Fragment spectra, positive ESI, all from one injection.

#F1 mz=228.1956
228.195 ... 15 "C13H26NO2+ (precursor)",
211.169 ... 12 "C13H23O2+ (NH3 lost)",
193.159 ... 30 "C13H21O+ (H2O + NH3 lost)",
186.981 ... 75,
181.975 ... 14,
175.148 ... 67 "C13H19+ (2 H2O + NH3 lost)",
163.965 ... 93,
158.986 ... 9,
157.978 ... 12,
151.148 ... 12 "C11H19+ (C2H7NO2 lost)",
147.117 ... 13 "C11H15+ (C2H11NO2 lost)",
145.954 ... 16,
142.991 ... 32,
141.983 ... 25,
137.096 ... 11,
135.970 ... 9,
134.962 ... 36,
133.101 ... 22 "C10H13+ (C3H13NO2 lost)",
123.117 ... 11 "C9H15+",
119.975 ... 55,
119.085 ... 22 "C9H11+",
118.967 ... 28,
117.959 ... 30,
116.951 ... 40,
111.080 ... 11 "C7H11O+",
109.101 ... 69 "C8H13+",
100.112 ... 19 "C6H14N+",
97.101 ... 29 "C7H13+",
97.065 ... 12 "C6H9O+",
95.085 ... 100 "C7H11+",
93.070 ... 12 "C7H9+",
83.085 ... 50 "C6H11+",
81.070 ... 47 "C6H9+",
69.070 ... 21 "C5H9+",
67.054 ... 27 "C5H7+",
55.054 ... 16 "C4H7+"
Assignment: The ion is C13H26NO2+. Observed at 7.7 min.

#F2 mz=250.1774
250.178 ... 100 "C13H25NNaO2+ (precursor)",
233.154 ... 2,
231.139 ... 1,
209.190 ... 1,
209.153 ... 2 "C13H21O2+ (H4NNa lost)",
193.122 ... 3,
153.923 ... 1,
153.091 ... 1 "C9H13O2+ (C4H12NNa lost)",
151.112 ... 1 "C10H15O+ (C3H10NNaO lost)",
149.060 ... 1,
135.080 ... 1 "C9H11O+",
133.101 ... 2 "C10H13+",
125.091 ... 2,
124.087 ... 2,
123.117 ... 2 "C9H15+",
107.085 ... 2 "C8H11+",
101.059 ... 1 "C5H9O2+",
97.065 ... 1 "C6H9O+",
95.935 ... 1,
95.085 ... 2 "C7H11+",
81.069 ... 1 "C6H9+",
59.049 ... 8 "C3H7O+",
57.070 ... 2 "C4H9+"
Assignment: The ion is C13H25NNaO2+. This ion alone may not settle the call. Observed at 7.9 min.

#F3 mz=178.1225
178.122 ... 100 "C11H16NO+ (precursor)",
161.059 ... 8,
160.075 ... 2,
155.974 ... 9,
147.044 ... 14,
141.959 ... 1,
138.055 ... 1,
137.964 ... 1,
137.060 ... 2,
133.065 ... 3 "C9H9O+ (C2H7N lost)",
120.052 ... 2,
119.049 ... 35 "C8H7O+ (C3H9N lost)",
105.070 ... 1,
102.948 ... 1,
91.054 ... 7 "C7H7+ (C4H9NO lost)",
88.021 ... 6,
73.028 ... 1,
59.073 ... 1,
58.065 ... 15 "C3H8N+",
55.018 ... 4 "C3H3O+"
Assignment: The ion is C11H16NO+. Observed at 7.9 min.
Ranked candidates for C11H16NO [M]+: trimethyl(phenacyl)azanium, C[N+](C)(C)CC(=O)c1ccccc1: 0.29 | (2-formylphenyl)methyl-trimethylazanium, C[N+](C)(C)Cc1ccccc1C=O: 0.06 | other: 0.65

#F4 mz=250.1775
250.178 ... 100 "C13H25NNaO2+ (precursor)",
209.190 ... 2,
209.153 ... 2 "C13H21O2+ (H4NNa lost)",
209.080 ... 1,
193.122 ... 5,
191.069 ... 2,
175.111 ... 1,
149.061 ... 1,
147.117 ... 1 "C11H15+",
135.117 ... 1 "C10H15+",
133.101 ... 2 "C10H13+",
125.090 ... 2,
123.116 ... 1 "C9H15+",
123.081 ... 1 "C8H11O+",
117.091 ... 1 "C6H13O2+",
109.102 ... 1 "C8H13+",
109.064 ... 2 "C7H9O+",
99.045 ... 1 "C5H7O2+",
95.086 ... 1 "C7H11+",
93.070 ... 2 "C7H9+",
81.070 ... 1 "C6H9+",
71.086 ... 1 "C5H11+",
65.086 ... 1,
62.982 ... 1,
59.049 ... 9 "C3H7O+",
57.070 ... 2 "C4H9+"
Assignment: The ion is C13H25NNaO2+. This ion alone may not settle the call. Observed at 7.7 min.

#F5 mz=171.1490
171.149 ... 100 "C9H19N2O+ (precursor)",
153.090 ... 2,
148.977 ... 3,
130.159 ... 3,
130.050 ... 26,
125.096 ... 1,
111.044 ... 1,
109.101 ... 1,
100.112 ... 2,
90.074 ... 2,
89.071 ... 60 "C3H9N2O+ (C6H10 lost)",
84.044 ... 14 "C4H6NO+ (C5H13N lost)",
83.085 ... 8 "C6H11+ (C3H8N2O lost)",
72.044 ... 32 "C3H6NO+ (C6H13N lost)",
55.054 ... 2 "C4H7+"
Assignment: Likely formula C9H18N2O ([M+H]+, ion C9H19N2O+). Observed at 7.9 min.
Ranked candidates for C9H18N2O [M+H]+: 3-Cyclohexyl-1,1-dimethylurea, CN(C)C(=O)NC1CCCCC1: 0.14 | other: 0.86

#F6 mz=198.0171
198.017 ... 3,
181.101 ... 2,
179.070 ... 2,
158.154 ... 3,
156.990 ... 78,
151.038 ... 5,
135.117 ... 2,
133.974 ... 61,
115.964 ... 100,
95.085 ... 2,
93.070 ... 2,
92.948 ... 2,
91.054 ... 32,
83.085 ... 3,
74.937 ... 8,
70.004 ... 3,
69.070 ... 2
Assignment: Not annotated. Observed at 7.9 min.

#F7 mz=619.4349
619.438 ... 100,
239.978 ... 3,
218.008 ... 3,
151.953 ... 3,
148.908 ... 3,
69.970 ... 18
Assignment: Unknown. Observed at 7.5 min.

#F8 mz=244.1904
227.184 ... 7,
226.180 ... 100 "C13H24NO2+ (H2O lost)",
198.186 ... 6 "C12H24NO+ (CH2O2 lost)",
181.159 ... 8 "C12H21O+ (CH5NO2 lost)",
180.955 ... 5,
180.175 ... 22 "C12H22N+ (CH2O2 + H2O lost)",
173.133 ... 2,
163.148 ... 14 "C12H19+ (CH7NO3 lost)",
133.101 ... 2,
125.096 ... 7 "C8H13O+",
121.101 ... 7 "C9H13+",
114.091 ... 3,
111.080 ... 3,
109.101 ... 2,
107.967 ... 2,
107.085 ... 6 "C8H11+",
97.101 ... 9 "C7H13+",
97.065 ... 2,
95.085 ... 10 "C7H11+",
93.070 ... 2,
83.086 ... 10 "C6H11+",
81.070 ... 11 "C6H9+",
69.070 ... 3,
67.054 ... 5 "C5H7+",
62.060 ... 3,
57.070 ... 3
Assignment: Likely formula C13H25NO3 ([M+H]+, ion C13H26NO3+). Observed at 7.5 min.
Ranked candidates for C13H25NO3 [M+H]+: 13-amino-13-oxotridecanoic acid, NC(=O)CCCCCCCCCCCC(=O)O (in silico): 0.21 | other: 0.79

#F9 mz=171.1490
171.149 ... 100 "C9H19N2O+ (precursor)",
153.090 ... 2,
148.977 ... 4,
148.018 ... 1,
130.159 ... 3,
130.050 ... 24,
125.096 ... 2,
107.086 ... 2,
100.112 ... 2,
90.074 ... 1,
89.071 ... 59 "C3H9N2O+ (C6H10 lost)",
84.044 ... 14 "C4H6NO+ (C5H13N lost)",
83.085 ... 8 "C6H11+ (C3H8N2O lost)",
72.044 ... 30 "C3H6NO+ (C6H13N lost)",
69.070 ... 1,
55.054 ... 2
Assignment: Likely formula C9H18N2O ([M+H]+, ion C9H19N2O+). Observed at 7.6 min.
Ranked candidates for C9H18N2O [M+H]+: 3-Cyclohexyl-1,1-dimethylurea, CN(C)C(=O)NC1CCCCC1: 0.14 | other: 0.86

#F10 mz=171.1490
171.149 ... 100 "C9H19N2O+ (precursor)",
153.091 ... 2,
148.977 ... 3,
131.053 ... 1,
130.159 ... 4,
130.050 ... 26,
125.096 ... 1,
107.085 ... 1,
100.112 ... 2,
90.074 ... 1,
89.071 ... 61 "C3H9N2O+ (C6H10 lost)",
84.044 ... 15 "C4H6NO+ (C5H13N lost)",
83.085 ... 9 "C6H11+ (C3H8N2O lost)",
72.044 ... 33 "C3H6NO+ (C6H13N lost)",
55.054 ... 2
Assignment: Likely formula C9H18N2O ([M+H]+, ion C9H19N2O+). Observed at 7.7 min.
Ranked candidates for C9H18N2O [M+H]+: 3-Cyclohexyl-1,1-dimethylurea, CN(C)C(=O)NC1CCCCC1: 0.14 | other: 0.86

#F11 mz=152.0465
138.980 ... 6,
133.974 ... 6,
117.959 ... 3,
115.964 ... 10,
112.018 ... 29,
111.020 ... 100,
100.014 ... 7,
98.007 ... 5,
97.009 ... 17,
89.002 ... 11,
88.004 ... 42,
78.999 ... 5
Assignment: Not annotated. Observed at 7.6 min.

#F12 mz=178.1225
178.122 ... 100 "C11H16NO+ (precursor)",
161.059 ... 9,
160.075 ... 2,
155.975 ... 7,
147.044 ... 13,
140.951 ... 1,
138.055 ... 1,
137.096 ... 1,
137.060 ... 2,
133.101 ... 1,
133.064 ... 2 "C9H9O+ (C2H7N lost)",
120.052 ... 2,
119.049 ... 36 "C8H7O+ (C3H9N lost)",
105.070 ... 2 "C8H9+ (C3H7NO lost)",
95.085 ... 1,
91.054 ... 7 "C7H7+ (C4H9NO lost)",
88.021 ... 6,
73.028 ... 1,
59.073 ... 1,
58.065 ... 14 "C3H8N+",
55.018 ... 4 "C3H3O+"
Assignment: The ion is C11H16NO+. Observed at 7.5 min.
Ranked candidates for C11H16NO [M]+: trimethyl(phenacyl)azanium, C[N+](C)(C)CC(=O)c1ccccc1: 0.29 | (2-formylphenyl)methyl-trimethylazanium, C[N+](C)(C)Cc1ccccc1C=O: 0.06 | other: 0.65

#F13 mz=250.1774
250.178 ... 100 "C13H25NNaO2+ (precursor)",
233.154 ... 1,
209.081 ... 2,
193.122 ... 2,
149.132 ... 1 "C11H17+",
145.101 ... 2 "C11H13+",
129.105 ... 1,
127.111 ... 1 "C8H15O+",
121.065 ... 1 "C8H9O+",
97.065 ... 1 "C6H9O+",
95.085 ... 2 "C7H11+",
93.070 ... 2 "C7H9+",
83.006 ... 1,
81.070 ... 2 "C6H9+",
75.875 ... 1,
71.049 ... 1 "C4H7O+",
59.049 ... 10 "C3H7O+",
57.070 ... 1 "C4H9+"
Assignment: The ion is C13H25NNaO2+. This ion alone may not settle the call. Observed at 7.5 min.

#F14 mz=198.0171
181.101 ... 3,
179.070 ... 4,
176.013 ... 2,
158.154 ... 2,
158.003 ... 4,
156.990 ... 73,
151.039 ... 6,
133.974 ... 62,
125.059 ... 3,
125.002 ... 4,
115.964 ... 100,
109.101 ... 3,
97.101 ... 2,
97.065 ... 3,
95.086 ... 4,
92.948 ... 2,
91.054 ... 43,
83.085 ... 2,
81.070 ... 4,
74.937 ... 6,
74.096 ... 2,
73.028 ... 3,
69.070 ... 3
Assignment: Not annotated. Observed at 7.4 min.

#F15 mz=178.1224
178.122 ... 100 "C11H16NO+ (precursor)",
161.059 ... 7,
160.076 ... 2,
155.974 ... 7,
147.044 ... 11,
140.951 ... 1,
138.055 ... 1,
137.964 ... 1,
137.060 ... 2,
133.101 ... 1,
133.065 ... 2 "C9H9O+ (C2H7N lost)",
132.959 ... 1,
120.052 ... 1,
119.049 ... 37 "C8H7O+ (C3H9N lost)",
105.070 ... 2 "C8H9+ (C3H7NO lost)",
91.054 ... 6 "C7H7+ (C4H9NO lost)",
88.021 ... 5,
73.028 ... 1,
58.065 ... 14 "C3H8N+",
55.018 ... 4 "C3H3O+"
Assignment: The ion is C11H16NO+. Observed at 7.7 min.
Ranked candidates for C11H16NO [M]+: trimethyl(phenacyl)azanium, C[N+](C)(C)CC(=O)c1ccccc1: 0.29 | (2-formylphenyl)methyl-trimethylazanium, C[N+](C)(C)Cc1ccccc1C=O: 0.06 | other: 0.65

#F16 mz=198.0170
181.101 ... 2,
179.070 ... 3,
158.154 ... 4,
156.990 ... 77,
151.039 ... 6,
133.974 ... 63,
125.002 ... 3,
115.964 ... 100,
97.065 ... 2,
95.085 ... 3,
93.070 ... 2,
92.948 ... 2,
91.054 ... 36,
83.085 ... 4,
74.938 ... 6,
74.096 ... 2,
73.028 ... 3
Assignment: Unknown. Observed at 7.6 min.

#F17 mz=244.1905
227.183 ... 4,
226.180 ... 100 "C13H24NO2+ (H2O lost)",
208.169 ... 2,
198.186 ... 10 "C12H24NO+ (CH2O2 lost)",
181.158 ... 12 "C12H21O+ (CH5NO2 lost)",
180.955 ... 2,
180.174 ... 25 "C12H22N+ (CH2O2 + H2O lost)",
173.133 ... 8 "C13H17+ (H9NO3 lost)",
163.148 ... 18 "C12H19+ (CH7NO3 lost)",
133.100 ... 3,
125.096 ... 8 "C8H13O+",
124.112 ... 3,
123.081 ... 2,
121.101 ... 4,
114.091 ... 2,
111.080 ... 3,
109.101 ... 2,
107.085 ... 10 "C8H11+",
97.101 ... 14 "C7H13+",
97.065 ... 4,
95.086 ... 13 "C7H11+",
93.070 ... 7 "C7H9+",
83.085 ... 11 "C6H11+",
81.070 ... 16 "C6H9+",
79.054 ... 3,
71.086 ... 2,
71.049 ... 3,
69.070 ... 5 "C5H9+",
67.054 ... 2,
62.060 ... 2,
57.070 ... 4,
55.055 ... 4
Assignment: Likely formula C13H25NO3 ([M+H]+, ion C13H26NO3+). Class: Fatty Acyls. Observed at 7.7 min.
Ranked candidates for C13H25NO3 [M+H]+: 13-amino-13-oxotridecanoic acid, NC(=O)CCCCCCCCCCCC(=O)O (in silico): 0.21 | other: 0.79

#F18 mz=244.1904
227.184 ... 8,
226.215 ... 3,
226.180 ... 100 "C13H24NO2+ (H2O lost)",
209.154 ... 3,
208.170 ... 6 "C13H22NO+ (2 H2O lost)",
198.185 ... 7 "C12H24NO+ (CH2O2 lost)",
181.158 ... 10 "C12H21O+ (CH5NO2 lost)",
180.955 ... 7,
180.174 ... 25 "C12H22N+ (CH2O2 + H2O lost)",
173.132 ... 5 "C13H17+ (H9NO3 lost)",
163.148 ... 22 "C12H19+ (CH7NO3 lost)",
133.974 ... 2,
125.096 ... 3,
123.116 ... 2,
121.101 ... 8 "C9H13+",
111.081 ... 2,
109.101 ... 2,
107.085 ... 8 "C8H11+",
97.101 ... 12 "C7H13+",
95.085 ... 11 "C7H11+",
93.070 ... 2,
83.085 ... 11 "C6H11+",
81.070 ... 13 "C6H9+",
70.004 ... 7,
69.070 ... 6 "C5H9+",
67.054 ... 3,
62.060 ... 3,
57.070 ... 3,
55.054 ... 2
Assignment: Likely formula C13H25NO3 ([M+H]+, ion C13H26NO3+). Class: Fatty Acyls. Observed at 7.8 min.
Ranked candidates for C13H25NO3 [M+H]+: 13-amino-13-oxotridecanoic acid, NC(=O)CCCCCCCCCCCC(=O)O (in silico): 0.21 | other: 0.79

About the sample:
MS platform: Q Exactive
Method: C18 positive ESI Q Exactive Plus
Run type: blank
Title: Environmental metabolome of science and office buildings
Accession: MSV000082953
